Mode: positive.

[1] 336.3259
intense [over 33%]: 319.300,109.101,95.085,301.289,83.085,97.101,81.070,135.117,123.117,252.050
Ion C22H42NO+, likely [M+H]+ of C22H41NO; structure open. Estimated probability 0.93. It comes off at 21.6 min.
Peaks: m/z 81.070 C6H9+ | m/z 83.085 C6H11+ | m/z 95.085 C7H11+ | m/z 97.101 C7H13+ | m/z 109.101 C8H13+ | m/z 123.117 C9H15+ | m/z 135.117 C10H15+ | m/z 301.289 C22H37+ loss of H2O + NH3 | m/z 319.300 C22H39O+ loss of NH3

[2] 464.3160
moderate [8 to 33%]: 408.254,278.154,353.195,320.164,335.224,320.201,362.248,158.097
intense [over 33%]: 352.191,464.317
The ion is C30H42NO3+. Estimated probability 0.92. It comes off at 21.2 min.
Peaks: m/z 158.097 C11H12N+ | m/z 278.154 C19H20NO+ | m/z 320.164 C21H22NO2+ | m/z 320.201 C22H26NO+ | m/z 335.224 C23H29NO+• | m/z 352.191 C22H26NO3+ | m/z 362.248 C25H32NO+ | m/z 408.254 C26H34NO3+ loss of C4H8 | m/z 464.317 C30H42NO3+ precursor

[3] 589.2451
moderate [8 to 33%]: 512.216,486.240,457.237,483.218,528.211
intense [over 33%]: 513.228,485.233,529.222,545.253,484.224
No confident match or formula. It comes off at 21.3 min.

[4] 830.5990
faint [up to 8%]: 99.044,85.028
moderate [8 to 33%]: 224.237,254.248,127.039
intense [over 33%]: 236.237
Ion C45H84NO12+, likely [M+H-H2O]+ of C45H85NO13; structure open. Likely class: Sphingolipids. Estimated probability 0.94. It comes off at 21.8 min.
Peaks: m/z 85.028 C4H5O2+ | m/z 99.044 C5H7O2+ | m/z 127.039 C6H7O3+ | m/z 224.237 C15H30N+ | m/z 236.237 C16H30N+ | m/z 254.248 C16H32NO+

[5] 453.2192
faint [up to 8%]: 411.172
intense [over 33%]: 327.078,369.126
Ion C27H34O4P+, likely [M+H]+ of C27H33O4P; structure open. Estimated probability 0.95. It comes off at 21.5 min.
Peaks: m/z 327.078 C18H16O4P+ | m/z 369.126 C21H22O4P+ loss of C6H12 | m/z 411.172 C24H28O4P+ loss of C3H6
Candidates for C27H33O4P [M+H]+, with the chance of each: Tris(4-isopropylphenyl) phosphate, CC(C)c1ccc(OP(=O)(Oc2ccc(C(C)C)cc2)Oc2ccc(C(C)C)cc2)cc1: 0.23 | Tris(2-isopropylphenyl) phosphate, CC(C)c1ccccc1OP(=O)(Oc1ccccc1C(C)C)Oc1ccccc1C(C)C: 0.11 | not listed: 0.66

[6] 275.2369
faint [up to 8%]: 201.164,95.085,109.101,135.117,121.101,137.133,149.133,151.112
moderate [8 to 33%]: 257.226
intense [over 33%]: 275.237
The ion is C19H31O+. Estimated probability 1.00. It comes off at 21.1 min.
Peaks: m/z 95.085 C7H11+ | m/z 109.101 C8H13+ | m/z 121.101 C9H13+ | m/z 135.117 C10H15+ | m/z 137.133 C10H17+ | m/z 149.133 C11H17+ | m/z 151.112 C10H15O+ | m/z 201.164 C15H21+ loss of C4H10O | m/z 257.226 C19H29+ loss of H2O | m/z 275.237 C19H31O+ precursor

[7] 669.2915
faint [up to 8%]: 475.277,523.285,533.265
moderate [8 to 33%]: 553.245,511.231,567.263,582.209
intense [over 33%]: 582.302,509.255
No annotation. It comes off at 21.0 min.

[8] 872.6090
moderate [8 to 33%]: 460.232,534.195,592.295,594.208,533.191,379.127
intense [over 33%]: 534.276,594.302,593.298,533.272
Unknown. It comes off at 21.8 min.

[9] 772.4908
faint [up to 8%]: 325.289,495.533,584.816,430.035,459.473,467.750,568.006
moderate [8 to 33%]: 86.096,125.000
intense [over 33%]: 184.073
[M+H]+ of PC 36:9, C44H70NO8P (rule-based lipid annotation). It comes off at 21.0 min.
Peaks: m/z 86.096 C5H12N+ | m/z 125.000 C2H6O4P+ | m/z 184.073 C5H15NO4P+ | m/z 325.289 C24H37+

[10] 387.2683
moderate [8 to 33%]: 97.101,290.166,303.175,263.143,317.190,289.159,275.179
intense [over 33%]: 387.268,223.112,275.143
The ion is best explained as C28H35O+. It comes off at 22.0 min.
Peaks: m/z 97.101 C7H13+ | m/z 223.112 C16H15O+ | m/z 263.143 C19H19O+ | m/z 275.143 C20H19O+ | m/z 275.179 C21H23+ | m/z 289.159 C21H21O+ loss of C7H14 | m/z 290.166 C21H22O+• | m/z 303.175 C22H23O+ loss of C6H12 | m/z 317.190 C23H25O+ loss of C5H10 | m/z 387.268 C28H35O+ precursor

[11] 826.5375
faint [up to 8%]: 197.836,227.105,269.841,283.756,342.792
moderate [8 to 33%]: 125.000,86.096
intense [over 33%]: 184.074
phosphatidylcholine; PC 40:10; C48H76NO8P; [M+H]+. Sum composition; the individual chains are not resolved. It comes off at 21.7 min.
Peaks: m/z 86.096 C5H12N+ | m/z 125.000 C2H6O4P+ | m/z 184.074 C5H15NO4P+ | m/z 227.105 C8H20O5P+

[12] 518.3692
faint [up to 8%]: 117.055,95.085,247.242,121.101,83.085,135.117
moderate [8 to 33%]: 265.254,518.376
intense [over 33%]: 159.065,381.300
Ion C27H52NO8+, likely [M+NH4]+ of C27H48O8; structure open. Estimated probability 0.98. It comes off at 21.4 min.
Peaks: m/z 83.085 C6H11+ | m/z 95.085 C7H11+ | m/z 117.055 C5H9O3+ | m/z 121.101 C9H13+ | m/z 135.117 C10H15+ | m/z 159.065 C7H11O4+ | m/z 247.242 C18H31+ | m/z 381.300 C23H41O4+
Candidates for C27H48O8 [M+NH4]+, with the chance of each: 2,3-diacetyloxypropyl 12-acetyloxyoctadecanoate, CCCCCCC(CCCCCCCCCCC(=O)OCC(COC(C)=O)OC(C)=O)OC(C)=O: 0.45 | 1,3-diacetyloxypropan-2-yl 12-acetyloxyoctadecanoate, CCCCCCC(CCCCCCCCCCC(=O)OC(COC(C)=O)COC(C)=O)OC(C)=O: 0.07 | CCCCCCCC(CCCCCCCCCC(=O)OCC(COC(C)=O)OC(C)=O)OC(C)=O: 0.06 | 2,3-diacetyloxypropyl 9-acetyloxyoctadecanoate, CCCCCCCCCC(CCCCCCCC(=O)OCC(COC(C)=O)OC(C)=O)OC(C)=O: 0.04 | 1,3-diacetyloxypropan-2-yl 10-acetyloxyoctadecanoate, CCCCCCCCC(CCCCCCCCC(=O)OC(COC(C)=O)COC(C)=O)OC(C)=O: 0.03 | not listed: 0.35

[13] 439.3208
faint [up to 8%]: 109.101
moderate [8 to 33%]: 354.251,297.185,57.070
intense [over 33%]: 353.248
The ion is C29H43O3+. Estimated probability 0.97. It comes off at 21.1 min.
Peaks: m/z 57.070 C4H9+ | m/z 109.101 C8H13+ | m/z 297.185 C20H25O2+ | m/z 353.248 C24H33O2+ loss of C5H10O

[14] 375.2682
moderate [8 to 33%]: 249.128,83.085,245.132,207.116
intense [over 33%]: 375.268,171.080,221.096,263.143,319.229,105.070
Ion formula probably C27H35O+. Estimated probability 0.76. It comes off at 22.0 min.
Peaks: m/z 83.085 C6H11+ | m/z 105.070 C8H9+ | m/z 171.080 C12H11O+ | m/z 207.116 C16H15+ | m/z 221.096 C16H13O+ | m/z 245.132 C19H17+ | m/z 249.128 C18H17O+ | m/z 263.143 C19H19O+ | m/z 375.268 C27H35O+ precursor

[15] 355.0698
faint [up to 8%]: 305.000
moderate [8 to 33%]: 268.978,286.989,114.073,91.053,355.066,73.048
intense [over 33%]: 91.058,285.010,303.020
Not annotated. It comes off at 21.7 min.

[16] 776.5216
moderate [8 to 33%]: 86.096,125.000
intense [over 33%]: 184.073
phosphatidylcholine; PC 36:7; C44H74NO8P; [M+H]+. It comes off at 21.7 min.
Peaks: m/z 86.096 C5H12N+ | m/z 125.000 C2H6O4P+ | m/z 184.073 C5H15NO4P+

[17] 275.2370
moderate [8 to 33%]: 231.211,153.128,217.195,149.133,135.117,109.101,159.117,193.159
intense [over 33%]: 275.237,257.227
Level 3: related to the [M+H-2H2O]+ ion of 5-hydroxyculmorin, CC1(C)C(O)CCC2(C)C3C(O)CC2(C)C(O)C31, with +C4H8 (+56.0626 Da). Ion formula C19H31O+. The link is tentative. It comes off at 21.5 min.
Peaks: m/z 109.101 C8H13+ | m/z 135.117 C10H15+ | m/z 149.133 C11H17+ | m/z 153.128 C10H17O+ | m/z 159.117 C12H15+ | m/z 193.159 C13H21O+ loss of C6H10 | m/z 217.195 C16H25+ loss of C3H6O | m/z 231.211 C17H27+ loss of C2H4O | m/z 257.227 C19H29+ loss of H2O | m/z 275.237 C19H31O+ precursor

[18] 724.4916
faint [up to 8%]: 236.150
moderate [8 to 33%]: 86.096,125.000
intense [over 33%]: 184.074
Level 3: PC 32:5 | C40H70NO8P | [M+H]+. It comes off at 21.3 min.
Peaks: m/z 86.096 C5H12N+ | m/z 125.000 C2H6O4P+ | m/z 184.074 C5H15NO4P+ | m/z 236.150 C10H22NO5+

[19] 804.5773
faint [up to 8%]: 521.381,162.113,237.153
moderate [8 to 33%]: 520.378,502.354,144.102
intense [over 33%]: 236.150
[M+H]+ of DGTS 40:10, C50H77NO7 (rule-based lipid annotation). Only the total of carbons and double bonds is known. It comes off at 21.6 min.
Peaks: m/z 144.102 C7H14NO2+ | m/z 162.113 C7H16NO3+ | m/z 236.150 C10H22NO5+ | m/z 502.354 C30H48NO5+ | m/z 520.378 C34H50NO3+

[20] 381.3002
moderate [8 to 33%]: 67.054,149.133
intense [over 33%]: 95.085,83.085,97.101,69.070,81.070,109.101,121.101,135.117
The ion is C23H41O4+. Likely class: Glycerolipids. Estimated probability 1.00. It comes off at 21.4 min.
Peaks: m/z 67.054 C5H7+ | m/z 69.070 C5H9+ | m/z 81.070 C6H9+ | m/z 83.085 C6H11+ | m/z 95.085 C7H11+ | m/z 97.101 C7H13+ | m/z 109.101 C8H13+ | m/z 121.101 C9H13+ | m/z 135.117 C10H15+ | m/z 149.133 C11H17+

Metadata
Source given for the study: environmental samples
Mass spectrometer: Q Exactive
Preparation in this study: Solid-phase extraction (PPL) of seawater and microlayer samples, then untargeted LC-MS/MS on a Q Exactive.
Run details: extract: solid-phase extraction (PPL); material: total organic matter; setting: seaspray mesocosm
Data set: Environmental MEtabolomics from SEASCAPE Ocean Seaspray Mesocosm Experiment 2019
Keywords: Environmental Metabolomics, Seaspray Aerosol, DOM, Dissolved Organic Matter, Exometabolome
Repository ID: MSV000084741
